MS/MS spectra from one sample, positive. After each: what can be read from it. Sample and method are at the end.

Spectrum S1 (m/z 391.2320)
207.111 100 C9H16N2NaO2+
84.081 4 C5H10N+
Interpretation: Ion formula C18H32N4NaO4+; adduct and structure open. Collision energy 50.

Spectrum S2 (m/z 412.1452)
219.086 100 C9H15O6+
87.044 38 C4H7O2+
101.060 38 C5H9O2+
201.076 33 C9H13O5+
141.018 9 C6H5O4+
236.113 9 C9H18NO6+
236.092 8 C12H14NO4+
143.034 8 C6H7O4+
302.087 7 C12H16NO8+
119.034 7 C4H7O4+
377.109 6 C15H21O11+ (H2O + NH3 lost)
370.051 6
159.066 5 C7H11O4+
295.105 5
117.055 4 C5H9O3+
236.043 4
235.108 4
352.037 4
236.128 4
83.049 3
232.051 3
159.029 3
236.102 3
Interpretation: C15H26NO12+; most likely C15H22O12 as [M+NH4]+. No structure assigned. Collision energy 15.

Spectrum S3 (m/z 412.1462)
219.087 100 C9H15O6+
412.141 41 precursor
101.060 33 C5H9O2+
87.044 31 C4H7O2+
201.076 21 C9H13O5+
377.109 21 C15H21O11+ (H2O + NH3 lost)
394.007 18
236.113 11 C9H18NO6+
323.107 10
119.034 6 C4H7O4+
395.120 5
395.005 5
277.056 4 C10H13O9+
338.016 4
370.050 4
141.018 4
236.092 4
235.108 3
272.039 3
298.795 3
371.008 3
231.061 3
325.940 3
384.026 3
304.704 3
Interpretation: C15H26NO12+; most likely C15H22O12 as [M+NH4]+. No structure assigned. Collision energy 10.

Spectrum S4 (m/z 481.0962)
357.043 100
281.082 80
481.094 41 precursor
299.091 16
375.054 15
325.070 8
463.085 5 C15H15ClF3N8O4+ (H2O lost)
227.114 4
352.055 4 C10H10ClF3N7O2+
362.154 4
289.032 4
172.003 4
173.934 4
409.478 4
Interpretation: Best formula C15H16ClF3N8O5 as [M+H]+; not identified further. Collision energy 15.

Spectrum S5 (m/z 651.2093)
154.061 100 C6H8N3O2+
112.051 7
Interpretation: Formula C23H37ClF2N4O13 ([M+H]+), rings plus double bonds: 6. No structure assigned. Collision energy 25.

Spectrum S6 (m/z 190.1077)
76.040 100 C2H6NO2+
172.097 57 C8H14NO3+ (H2O lost)
166.980 43
69.070 37 C5H9+
190.108 33 precursor
76.022 26
97.065 22 C6H9O+ (C2H7NO3 lost)
162.092 5
55.018 4 C3H3O+
126.091 4 C7H12NO+ (CH2O2 + H2O lost)
172.076 4
167.001 3
121.029 3
184.990 3
167.977 3
Interpretation: Ion formula C8H16NO4+; adduct and structure open. Likely class: Carboxylic acids and derivatives. Collision energy 15.

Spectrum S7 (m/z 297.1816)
100.076 100 C5H10NO+
169.134 22 C9H17N2O+
297.181 7 precursor
280.155 4 C15H22NO4+ (NH3 lost)
84.081 3
Interpretation: Best ion formula, uncertain: C15H25N2O4+. Collision energy 30.

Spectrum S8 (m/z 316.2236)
100.076 100 C5H10NO+
316.224 50 precursor
200.129 27 C10H18NO3+
144.102 15 C7H14NO2+
171.150 14 C9H19N2O+
252.018 9
226.039 9
299.197 6 C15H27N2O4+ (NH3 lost)
270.029 5
134.060 5 C8H8NO+
260.197 4
208.029 4
84.081 4
102.055 4
217.155 4
298.214 4
188.115 3
Interpretation: C15H30N3O4+; most likely C15H29N3O4 as [M+H]+. No structure assigned. Collision energy 30.

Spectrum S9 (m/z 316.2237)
316.224 100 precursor
100.076 53 C5H10NO+
200.128 15 C10H18NO3+
171.149 9 C9H19N2O+
144.102 7 C7H14NO2+
270.029 6
260.197 5 C12H26N3O3+ (C3H4O lost)
299.197 4 C15H27N2O4+ (NH3 lost)
252.018 4
217.155 3 C10H21N2O3+ (C5H9NO lost)
134.060 3 C8H8NO+
298.213 2 C15H28N3O3+ (H2O lost)
181.072 2
226.039 2
188.115 2
242.187 2
Interpretation: C15H30N3O4+; most likely C15H29N3O4 as [M+H]+. No structure assigned. Collision energy 25.

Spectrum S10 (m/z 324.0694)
148.037 100 C6H7NNaO2+
226.039 17
252.018 12
114.066 11
270.029 10
208.028 7
148.058 7
147.055 7
184.046 4
121.029 3
244.049 3
Interpretation: C12H15NNaO8+; most likely C12H15NO8 as [M+Na]+. No structure assigned. Collision energy 30.

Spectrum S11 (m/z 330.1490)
330.149 100 precursor
241.101 36 C11H17N2O2S+ (C3H7NO2 lost)
284.143 18 C13H22N3O2S+ (CH2O2 lost)
266.133 7 C13H20N3OS+ (CH2O2 + H2O lost)
249.106 2 C13H17N2OS+ (CH7NO3 lost)
284.045 2
154.087 1
243.117 1
288.970 1
Interpretation: Ion formula C14H24N3O4S+; adduct and structure open. Collision energy 15.

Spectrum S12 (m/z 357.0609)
162.022 100 C5H8NO3S+
130.050 97 C5H8NO3+
210.008 44 C6H12NOS3+
136.079 22 C5H14NOS+
178.035 20 C6H12NOS2+
99.068 6
114.037 6 C5H8NS+
297.040 5 C9H17N2O3S3+ (C2H4O2 lost)
98.060 5 C5H8NO+
112.039 4
72.081 3
84.044 3
231.026 3
Interpretation: C11H21N2O5S3+; most likely C11H20N2O5S3 as [M+H]+. No structure assigned. Likely class: Carboxylic acids and derivatives. Collision energy 20.

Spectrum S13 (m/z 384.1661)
366.155 100 C18H24NO7+ (H2O lost)
144.066 94 C6H10NO3+
320.150 20 C17H22NO5+ (CH2O2 + H2O lost)
384.167 15 precursor
207.054 15
88.040 14 C3H6NO2+
230.066 12 C9H12NO6+
189.044 11
212.056 10 C9H10NO5+
261.113 10 C15H17O4+
302.140 8
252.019 7
208.097 7 C11H14NO3+
121.029 6 C7H5O2+
243.102 6 C15H15O3+
270.029 5
226.039 4
208.133 4 C12H18NO2+
279.123 4
189.069 4
163.028 3
233.118 3
Interpretation: Best ion formula, uncertain: C18H26NO8+. Collision energy 25.

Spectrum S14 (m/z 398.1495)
194.050 100 C7H8N5S+
266.107 69 C11H16N5OS+
182.049 20 C6H8N5S+
248.096 10
231.070 5
208.065 3
Interpretation: C16H24N5O5S+; most likely C16H23N5O5S as [M+H]+. No structure assigned. Collision energy 50.

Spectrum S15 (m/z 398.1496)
194.050 100 C7H8N5S+
165.023 71 C6H5N4S+
182.050 17 C6H8N5S+
134.046 12 C5H4N5+
150.000 11
146.046 7 C6H4N5+
56.965 5
197.012 4 C6H5N4O2S+
167.039 4
134.060 4
Interpretation: C16H24N5O5S+; most likely C16H23N5O5S as [M+H]+. No structure assigned. Collision energy 80.

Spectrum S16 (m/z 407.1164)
231.084 100 C8H16NaO6+
Interpretation: C14H24NaO12+; most likely C14H24O12 as [M+Na]+. No structure assigned. Collision energy 30.

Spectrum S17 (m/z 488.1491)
312.116 100 C17H18N3OS+
269.074 53 C15H13N2OS+
226.032 28 C13H8NOS+
243.059 15 C13H11N2OS+
295.090 8 C17H15N2OS+
70.065 6 C4H8N+
236.094 3
Interpretation: C23H26N3O7S+; most likely C23H25N3O7S as [M+H]+. No structure assigned. Likely class: Benzothiazepines. Collision energy 50.
Ranked candidates for C23H25N3O7S [M+H]+: O=C(O)C1OC(Oc2ccc3c(c2)Sc2ccccc2C(N2CCNCC2)=N3)C(O)C(O)C1O (in silico) 0.23; other 0.77

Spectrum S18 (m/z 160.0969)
57.070 100 C4H9+
72.937 30
90.948 27
117.966 16
56.942 10
56.965 8
76.039 8 C2H6NO2+ (C5H8O lost)
117.057 6
55.935 6
113.964 5
116.966 5
108.958 4
131.974 3
115.054 3
100.076 3
83.976 3
70.065 3
95.049 3
61.040 3
Interpretation: Ion formula C7H14NO3+; adduct and structure open. Collision energy 50.

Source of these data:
Species named by the depositors: Homo sapiens
Study: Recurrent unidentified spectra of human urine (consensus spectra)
